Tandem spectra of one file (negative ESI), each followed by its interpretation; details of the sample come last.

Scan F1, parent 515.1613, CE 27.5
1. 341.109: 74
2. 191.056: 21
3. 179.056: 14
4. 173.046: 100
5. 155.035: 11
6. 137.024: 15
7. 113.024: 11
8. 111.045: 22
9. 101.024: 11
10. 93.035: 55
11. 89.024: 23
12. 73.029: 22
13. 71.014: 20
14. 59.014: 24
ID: Ion formula C19H31O16-; adduct and structure open.
Fragment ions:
  341.109 C12H21O11-
  191.056 C7H11O6-
  179.056 C6H11O6-
  173.046 C7H9O5-
  155.035 C7H7O4-
  137.024 C7H5O3-
  113.024 C5H5O3-
  111.045 C6H7O2-
  101.024 C4H5O3-
  93.035 C6H5O-
  89.024 C3H5O3-
  73.029 C3H5O2-
  71.014 C3H3O2-
  59.014 C2H3O2-

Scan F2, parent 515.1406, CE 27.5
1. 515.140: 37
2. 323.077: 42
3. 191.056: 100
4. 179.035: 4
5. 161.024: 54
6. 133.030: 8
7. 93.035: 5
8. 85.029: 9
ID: Ion formula C22H27O14-; adduct and structure open.
Fragment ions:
  515.140 C22H27O14- precursor
  323.077 C15H15O8-
  191.056 C7H11O6-
  179.035 C9H7O4-
  161.024 C9H5O3-
  133.030 C8H5O2-
  93.035 C6H5O-
  85.029 C4H5O2-

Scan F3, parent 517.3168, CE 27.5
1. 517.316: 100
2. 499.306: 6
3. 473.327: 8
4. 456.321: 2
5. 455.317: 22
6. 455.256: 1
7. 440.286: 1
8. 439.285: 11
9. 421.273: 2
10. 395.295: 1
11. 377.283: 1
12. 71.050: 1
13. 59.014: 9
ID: C30H45O7-; most likely C30H46O7 as [M-H]-. No structure assigned.
Fragment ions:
  517.316 C30H45O7- precursor
  499.306 C30H43O6- loss of H2O
  473.327 C29H45O5- loss of CO2
  455.317 C29H43O4- loss of CH2O3
  439.285 C28H39O4- loss of C2H6O3
  395.295 C27H39O2-
  71.050 C4H7O-
  59.014 C2H3O2-

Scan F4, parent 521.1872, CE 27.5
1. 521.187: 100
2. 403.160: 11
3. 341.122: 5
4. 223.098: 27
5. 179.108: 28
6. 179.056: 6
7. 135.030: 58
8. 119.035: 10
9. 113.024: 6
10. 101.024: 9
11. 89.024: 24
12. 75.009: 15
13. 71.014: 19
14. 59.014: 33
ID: C22H33O14-; most likely C22H34O14 as [M-H]-. No structure assigned.
Fragment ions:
  521.187 C22H33O14- precursor
  403.160 C18H27O10-
  223.098 C12H15O4-
  179.108 C11H15O2-
  179.056 C6H11O6-
  135.030 C4H7O5-
  119.035 C4H7O4-
  113.024 C5H5O3-
  101.024 C4H5O3-
  89.024 C3H5O3-
  75.009 C2H3O3-
  71.014 C3H3O2-
  59.014 C2H3O2-

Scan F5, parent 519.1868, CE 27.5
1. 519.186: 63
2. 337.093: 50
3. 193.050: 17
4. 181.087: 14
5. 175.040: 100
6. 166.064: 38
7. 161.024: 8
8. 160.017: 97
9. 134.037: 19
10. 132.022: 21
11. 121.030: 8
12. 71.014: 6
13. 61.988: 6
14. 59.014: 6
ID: C26H31O11-; most likely C26H32O11 as [M-H]-. No structure assigned.
Fragment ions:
  519.186 C26H31O11- precursor
  337.093 C16H17O8-
  193.050 C10H9O4-
  181.087 C10H13O3-
  175.040 C10H7O3-
  166.064 C9H10O3-•
  161.024 C9H5O3-
  134.037 C8H6O2-•
  121.030 C7H5O2-
  71.014 C3H3O2-
  59.014 C2H3O2-

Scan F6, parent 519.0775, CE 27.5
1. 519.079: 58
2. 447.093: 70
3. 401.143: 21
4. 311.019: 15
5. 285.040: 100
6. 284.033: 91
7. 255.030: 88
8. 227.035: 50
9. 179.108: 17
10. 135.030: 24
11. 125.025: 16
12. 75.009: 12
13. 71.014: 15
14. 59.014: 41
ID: C23H19O14-; most likely C23H20O14 as [M-H]-. No structure assigned. Likely class: Flavonoids.
Fragment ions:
  519.079 C23H19O14- precursor
  447.093 C21H19O11- loss of C2O3
  285.040 C15H9O6-
  284.033 C15H8O6-•
  227.035 C13H7O4-
  135.030 C4H7O5-
  125.025 C6H5O3-
  75.009 C2H3O3-
  71.014 C3H3O2-
  59.014 C2H3O2-
Possible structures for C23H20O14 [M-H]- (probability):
  O=C(O)C(=O)OCC1OC(Oc2c(-c3ccc(O)cc3)oc3cc(O)cc(O)c3c2=O)C(O)C(O)C1O (in silico): 0.13
  other: 0.87

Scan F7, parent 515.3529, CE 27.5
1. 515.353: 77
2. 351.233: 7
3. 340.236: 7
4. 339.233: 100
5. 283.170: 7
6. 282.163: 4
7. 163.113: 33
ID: C35H47O3-; most likely C35H48O3 as [M-H]-. No structure assigned.
Fragment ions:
  515.353 C35H47O3- precursor
  351.233 C24H31O2-
  339.233 C23H31O2-
  283.170 C19H23O2-
  163.113 C11H15O-

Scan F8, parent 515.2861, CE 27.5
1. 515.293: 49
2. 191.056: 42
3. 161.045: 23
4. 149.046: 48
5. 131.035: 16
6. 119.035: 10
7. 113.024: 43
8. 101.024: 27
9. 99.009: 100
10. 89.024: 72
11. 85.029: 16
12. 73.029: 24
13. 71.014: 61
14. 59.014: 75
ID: Ion formula C26H43O10-; adduct and structure open.
Fragment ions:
  515.293 C26H43O10- precursor
  191.056 C7H11O6-
  161.045 C6H9O5-
  149.046 C5H9O5-
  131.035 C5H7O4-
  119.035 C4H7O4-
  113.024 C5H5O3-
  101.024 C4H5O3-
  99.009 C4H3O3-
  89.024 C3H5O3-
  85.029 C4H5O2-
  73.029 C3H5O2-
  71.014 C3H3O2-
  59.014 C2H3O2-

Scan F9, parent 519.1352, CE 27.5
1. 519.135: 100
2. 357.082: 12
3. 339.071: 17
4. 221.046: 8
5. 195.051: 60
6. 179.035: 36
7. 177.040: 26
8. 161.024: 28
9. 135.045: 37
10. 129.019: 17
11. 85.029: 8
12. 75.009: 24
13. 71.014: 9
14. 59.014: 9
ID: C21H27O15-; most likely C21H28O15 as [M-H]-. No structure assigned.
Fragment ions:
  519.135 C21H27O15- precursor
  221.046 C11H9O5-
  195.051 C6H11O7-
  179.035 C9H7O4-
  177.040 C6H9O6-
  161.024 C9H5O3-
  135.045 C8H7O2-
  129.019 C5H5O4-
  85.029 C4H5O2-
  75.009 C2H3O3-
  71.014 C3H3O2-
  59.014 C2H3O2-

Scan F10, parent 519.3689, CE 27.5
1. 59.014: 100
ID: Ion formula C31H51O6-; adduct and structure open.
Fragment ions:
  59.014 C2H3O2-

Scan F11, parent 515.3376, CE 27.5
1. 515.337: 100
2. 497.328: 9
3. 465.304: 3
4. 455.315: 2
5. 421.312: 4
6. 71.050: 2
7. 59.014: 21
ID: C31H47O6-; most likely C31H48O6 as [M-H]-. No structure assigned.
Fragment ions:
  515.337 C31H47O6- precursor
  497.328 C31H45O5- loss of H2O
  421.312 C29H41O2- loss of C2H6O4
  71.050 C4H7O-
  59.014 C2H3O2-
Possible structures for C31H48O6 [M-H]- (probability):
  COC(=O)C1(O)CC2(C)C(CCC3(C)C2CC=C2C4C(C(=O)O)(CCC(C)C4(C)O)CCC23C)C1(C)C (in silico): 0.09
  CC(=O)OC1(C)C(O)CCC2(C)C1CCC1(C)C2CC=C2C3C(C(=O)O)(CCC(C)C3(C)O)CCC21C: 0.06
  COC(=O)C1(C)C(O)CCC2(C)C1CCC1(C)C2CC=C2C3C(C(=O)O)(CCC(C)C3(C)O)CCC21C (in silico): 0.06
  other: 0.79

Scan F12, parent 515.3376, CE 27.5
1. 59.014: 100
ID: Ion formula C31H47O6-; adduct and structure open.
Fragment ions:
  59.014 C2H3O2-

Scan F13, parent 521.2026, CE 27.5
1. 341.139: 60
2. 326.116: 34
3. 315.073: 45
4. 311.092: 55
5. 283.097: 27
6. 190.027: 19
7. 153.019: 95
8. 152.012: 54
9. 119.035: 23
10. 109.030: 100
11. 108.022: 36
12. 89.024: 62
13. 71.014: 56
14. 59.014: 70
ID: C26H33O11-; most likely C26H34O11 as [M-H]-. No structure assigned.
Fragment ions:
  341.139 C20H21O5-
  326.116 C19H18O5-•
  315.073 C13H15O9-
  311.092 C18H15O5-
  283.097 C17H15O4-
  190.027 C10H6O4-•
  153.019 C7H5O4-
  152.012 C7H4O4-•
  119.035 C4H7O4-
  109.030 C6H5O2-
  108.022 C6H4O2-•
  89.024 C3H5O3-
  71.014 C3H3O2-
  59.014 C2H3O2-

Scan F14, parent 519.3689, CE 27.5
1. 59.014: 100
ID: Ion formula C31H51O6-; adduct and structure open.
Fragment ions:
  59.014 C2H3O2-

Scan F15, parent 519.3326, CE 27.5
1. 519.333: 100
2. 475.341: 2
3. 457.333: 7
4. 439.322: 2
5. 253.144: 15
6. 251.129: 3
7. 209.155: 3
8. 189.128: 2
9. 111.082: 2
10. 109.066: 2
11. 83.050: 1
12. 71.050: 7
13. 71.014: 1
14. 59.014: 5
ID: Ion formula C30H47O7-; adduct and structure open.
Fragment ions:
  519.333 C30H47O7- precursor
  457.333 C29H45O4- loss of CH2O3
  439.322 C29H43O3- loss of CH4O4
  253.144 C14H21O4-
  251.129 C14H19O4-
  209.155 C13H21O2-
  189.128 C13H17O-
  111.082 C7H11O-
  109.066 C7H9O-
  83.050 C5H7O-
  71.050 C4H7O-
  71.014 C3H3O2-
  59.014 C2H3O2-

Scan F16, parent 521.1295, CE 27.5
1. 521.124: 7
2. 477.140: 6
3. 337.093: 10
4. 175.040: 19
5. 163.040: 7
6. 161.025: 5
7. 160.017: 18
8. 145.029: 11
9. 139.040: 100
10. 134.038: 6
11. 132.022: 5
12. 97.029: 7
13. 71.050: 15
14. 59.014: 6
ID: C24H25O13-; most likely C24H26O13 as [M-H]-. No structure assigned.
Fragment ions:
  477.140 C23H25O11- loss of CO2
  337.093 C16H17O8-
  175.040 C10H7O3-
  163.040 C9H7O3-
  161.025 C9H5O3-
  145.029 C9H5O2-
  139.040 C7H7O3-
  97.029 C5H5O2-
  71.050 C4H7O-
  59.014 C2H3O2-

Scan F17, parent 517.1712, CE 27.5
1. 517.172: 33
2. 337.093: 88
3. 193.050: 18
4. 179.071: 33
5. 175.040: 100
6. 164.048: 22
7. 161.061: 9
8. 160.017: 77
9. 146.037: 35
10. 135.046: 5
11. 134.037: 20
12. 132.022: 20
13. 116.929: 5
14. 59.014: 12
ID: Ion formula C26H29O11-; adduct and structure open.
Fragment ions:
  517.172 C26H29O11- precursor
  337.093 C16H17O8-
  193.050 C10H9O4-
  179.071 C10H11O3-
  175.040 C10H7O3-
  164.048 C9H8O3-•
  161.061 C10H9O2-
  146.037 C9H6O2-•
  135.046 C8H7O2-
  134.037 C8H6O2-•
  59.014 C2H3O2-

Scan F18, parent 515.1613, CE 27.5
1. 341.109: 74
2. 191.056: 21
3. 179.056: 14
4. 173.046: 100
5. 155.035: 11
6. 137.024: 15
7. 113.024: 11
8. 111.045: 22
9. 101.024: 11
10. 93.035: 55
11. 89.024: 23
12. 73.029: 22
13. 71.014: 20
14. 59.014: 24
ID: Ion formula C19H31O16-; adduct and structure open.
Fragment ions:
  341.109 C12H21O11-
  191.056 C7H11O6-
  179.056 C6H11O6-
  173.046 C7H9O5-
  155.035 C7H7O4-
  137.024 C7H5O3-
  113.024 C5H5O3-
  111.045 C6H7O2-
  101.024 C4H5O3-
  93.035 C6H5O-
  89.024 C3H5O3-
  73.029 C3H5O2-
  71.014 C3H3O2-
  59.014 C2H3O2-

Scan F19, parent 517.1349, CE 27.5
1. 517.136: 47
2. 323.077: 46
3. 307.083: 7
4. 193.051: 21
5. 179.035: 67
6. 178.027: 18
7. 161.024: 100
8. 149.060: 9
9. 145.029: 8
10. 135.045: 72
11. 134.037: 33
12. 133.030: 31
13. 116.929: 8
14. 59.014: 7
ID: Ion formula C25H25O12-; adduct and structure open.
Fragment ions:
  517.136 C25H25O12- precursor
  323.077 C15H15O8-
  307.083 C15H15O7-
  193.051 C10H9O4-
  179.035 C9H7O4-
  178.027 C9H6O4-•
  161.024 C9H5O3-
  149.060 C9H9O2-
  145.029 C9H5O2-
  135.045 C8H7O2-
  134.037 C8H6O2-•
  133.030 C8H5O2-
  59.014 C2H3O2-

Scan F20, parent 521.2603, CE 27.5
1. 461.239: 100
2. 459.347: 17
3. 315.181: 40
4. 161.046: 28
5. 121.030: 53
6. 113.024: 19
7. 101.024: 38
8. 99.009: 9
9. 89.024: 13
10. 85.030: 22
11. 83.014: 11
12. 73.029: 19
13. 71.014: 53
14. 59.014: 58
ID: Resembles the [M+HCOO]- spectrum of a known compound (CC1=CCC(C(C)(C)OC2OC(COC3OC(C)C(O)C(O)C3O)C(O)C(O)C2O)CC1, m/z 507.2447); the precursor differs by +CH2. So [M+HCOO]- of C23H40O10. Likely change: one more CH2 (methylated form or homolog). The formula is firmer than the structure.
Fragment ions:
  461.239 C22H37O10- loss of C2H4O2
  315.181 C16H27O6-
  161.046 C6H9O5-
  113.024 C5H5O3-
  101.024 C4H5O3-
  99.009 C4H3O3-
  89.024 C3H5O3-
  85.030 C4H5O2-
  83.014 C4H3O2-
  73.029 C3H5O2-
  71.014 C3H3O2-
  59.014 C2H3O2-

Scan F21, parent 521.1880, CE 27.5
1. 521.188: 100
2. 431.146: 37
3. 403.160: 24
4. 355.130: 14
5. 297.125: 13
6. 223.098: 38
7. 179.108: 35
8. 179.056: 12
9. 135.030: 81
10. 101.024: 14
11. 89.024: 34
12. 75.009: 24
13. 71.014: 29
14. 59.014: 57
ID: Ion formula C22H33O14-; adduct and structure open.
Fragment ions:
  521.188 C22H33O14- precursor
  223.098 C12H15O4-
  179.108 C11H15O2-
  179.056 C6H11O6-
  135.030 C4H7O5-
  101.024 C4H5O3-
  89.024 C3H5O3-
  75.009 C2H3O3-
  71.014 C3H3O2-
  59.014 C2H3O2-

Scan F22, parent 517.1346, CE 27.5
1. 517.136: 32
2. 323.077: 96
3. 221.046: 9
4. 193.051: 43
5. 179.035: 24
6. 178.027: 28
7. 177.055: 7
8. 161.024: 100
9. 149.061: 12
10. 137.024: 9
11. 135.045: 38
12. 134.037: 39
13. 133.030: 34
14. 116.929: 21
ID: Ion formula C25H25O12-; adduct and structure open.
Fragment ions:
  517.136 C25H25O12- precursor
  323.077 C15H15O8-
  221.046 C11H9O5-
  193.051 C10H9O4-
  179.035 C9H7O4-
  178.027 C9H6O4-•
  177.055 C10H9O3-
  161.024 C9H5O3-
  149.061 C9H9O2-
  137.024 C7H5O3-
  135.045 C8H7O2-
  134.037 C8H6O2-•
  133.030 C8H5O2-

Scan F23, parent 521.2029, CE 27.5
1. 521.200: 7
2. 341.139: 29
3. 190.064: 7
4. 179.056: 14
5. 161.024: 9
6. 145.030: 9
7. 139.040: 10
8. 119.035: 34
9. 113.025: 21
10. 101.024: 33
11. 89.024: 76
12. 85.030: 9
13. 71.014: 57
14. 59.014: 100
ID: C26H33O11-; most likely C26H34O11 as [M-H]-. No structure assigned.
Fragment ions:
  521.200 C26H33O11- precursor
  341.139 C20H21O5-
  179.056 C6H11O6-
  161.024 C9H5O3-
  145.030 C9H5O2-
  139.040 C7H7O3-
  119.035 C4H7O4-
  113.025 C5H5O3-
  101.024 C4H5O3-
  89.024 C3H5O3-
  85.030 C4H5O2-
  71.014 C3H3O2-
  59.014 C2H3O2-

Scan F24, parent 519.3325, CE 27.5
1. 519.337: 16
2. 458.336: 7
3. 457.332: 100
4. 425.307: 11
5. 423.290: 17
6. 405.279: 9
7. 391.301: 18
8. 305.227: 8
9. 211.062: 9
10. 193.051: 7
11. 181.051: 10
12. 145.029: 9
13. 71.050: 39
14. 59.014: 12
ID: Ion formula C30H47O7-; adduct and structure open.
Fragment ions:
  519.337 C30H47O7- precursor
  457.332 C29H45O4- loss of CH2O3
  425.307 C28H41O3- loss of C2H6O4
  423.290 C28H39O3- loss of C2H8O4
  405.279 C28H37O2-
  391.301 C28H39O-
  211.062 C10H11O5-
  193.051 C10H9O4-
  181.051 C9H9O4-
  145.029 C9H5O2-
  71.050 C4H7O-
  59.014 C2H3O2-

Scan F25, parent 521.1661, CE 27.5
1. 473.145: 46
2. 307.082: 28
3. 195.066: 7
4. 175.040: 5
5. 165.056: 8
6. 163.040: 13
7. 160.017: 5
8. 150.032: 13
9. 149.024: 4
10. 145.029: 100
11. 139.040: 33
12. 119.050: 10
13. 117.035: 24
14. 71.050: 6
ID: C25H29O12-; most likely C25H30O12 as [M-H]-. No structure assigned.
Fragment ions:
  473.145 C24H25O10- loss of CH4O2
  307.082 C15H15O7-
  195.066 C10H11O4-
  175.040 C10H7O3-
  165.056 C9H9O3-
  163.040 C9H7O3-
  150.032 C8H6O3-•
  149.024 C8H5O3-
  145.029 C9H5O2-
  139.040 C7H7O3-
  119.050 C8H7O-
  117.035 C8H5O-
  71.050 C4H7O-

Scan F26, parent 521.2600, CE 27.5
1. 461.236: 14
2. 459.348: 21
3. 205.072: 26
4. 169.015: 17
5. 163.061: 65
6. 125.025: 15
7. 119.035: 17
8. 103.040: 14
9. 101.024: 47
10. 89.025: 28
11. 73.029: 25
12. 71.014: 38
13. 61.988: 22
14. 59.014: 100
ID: Ion formula C24H41O12-; adduct and structure open.
Fragment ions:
  205.072 C8H13O6-
  169.015 C7H5O5-
  163.061 C6H11O5-
  125.025 C6H5O3-
  119.035 C4H7O4-
  103.040 C4H7O3-
  101.024 C4H5O3-
  89.025 C3H5O3-
  73.029 C3H5O2-
  71.014 C3H3O2-
  59.014 C2H3O2-

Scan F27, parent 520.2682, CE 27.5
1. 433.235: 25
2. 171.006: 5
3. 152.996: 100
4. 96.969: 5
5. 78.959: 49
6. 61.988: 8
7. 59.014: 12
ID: C24H43NO9P-; most likely C24H44NO9P as [M-H]-. No structure assigned.
Fragment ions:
  433.235 C21H38O7P- loss of C3H5NO2
  171.006 C3H8O6P-
  152.996 C3H6O5P-
  96.969 H2O4P-
  78.959 O3P-
  59.014 C2H3O2-

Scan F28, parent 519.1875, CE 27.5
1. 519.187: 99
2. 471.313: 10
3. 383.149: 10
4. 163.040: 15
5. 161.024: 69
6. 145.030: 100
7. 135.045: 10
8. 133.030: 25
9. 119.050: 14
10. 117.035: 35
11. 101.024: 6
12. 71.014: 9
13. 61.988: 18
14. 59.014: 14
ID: Ion formula C26H31O11-; adduct and structure open.
Fragment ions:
  519.187 C26H31O11- precursor
  163.040 C9H7O3-
  161.024 C9H5O3-
  145.030 C9H5O2-
  135.045 C8H7O2-
  133.030 C8H5O2-
  119.050 C8H7O-
  117.035 C8H5O-
  101.024 C4H5O3-
  71.014 C3H3O2-
  59.014 C2H3O2-

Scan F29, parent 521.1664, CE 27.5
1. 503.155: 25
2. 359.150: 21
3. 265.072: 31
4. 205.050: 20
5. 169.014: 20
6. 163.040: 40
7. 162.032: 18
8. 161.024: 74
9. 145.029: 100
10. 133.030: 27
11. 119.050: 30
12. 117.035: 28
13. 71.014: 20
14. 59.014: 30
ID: C25H29O12-; most likely C25H30O12 as [M-H]-. No structure assigned.
Fragment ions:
  503.155 C25H27O11- loss of H2O
  359.150 C20H23O6-
  265.072 C13H13O6-
  205.050 C11H9O4-
  169.014 C7H5O5-
  163.040 C9H7O3-
  162.032 C9H6O3-•
  161.024 C9H5O3-
  145.029 C9H5O2-
  133.030 C8H5O2-
  119.050 C8H7O-
  117.035 C8H5O-
  71.014 C3H3O2-
  59.014 C2H3O2-

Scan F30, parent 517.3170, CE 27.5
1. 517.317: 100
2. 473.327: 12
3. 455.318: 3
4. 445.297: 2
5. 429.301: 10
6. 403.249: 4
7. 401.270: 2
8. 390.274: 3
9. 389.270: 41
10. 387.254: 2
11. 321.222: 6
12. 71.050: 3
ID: C30H45O7-; most likely C30H46O7 as [M-H]-. No structure assigned.
Fragment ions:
  517.317 C30H45O7- precursor
  473.327 C29H45O5- loss of CO2
  455.318 C29H43O4- loss of CH2O3
  445.297 C27H41O5- loss of C3H4O2
  429.301 C27H41O4- loss of C3H4O3
  403.249 C24H35O5-
  401.270 C25H37O4-
  389.270 C24H37O4-
  387.254 C24H35O4-
  321.222 C23H29O-
  71.050 C4H7O-

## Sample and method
Organism listed for the study: Rosa multiflora
Acquired on: Q Exactive
Study: Reference metabolome of Rosa multiflora, several tissues, redundant spectra removed
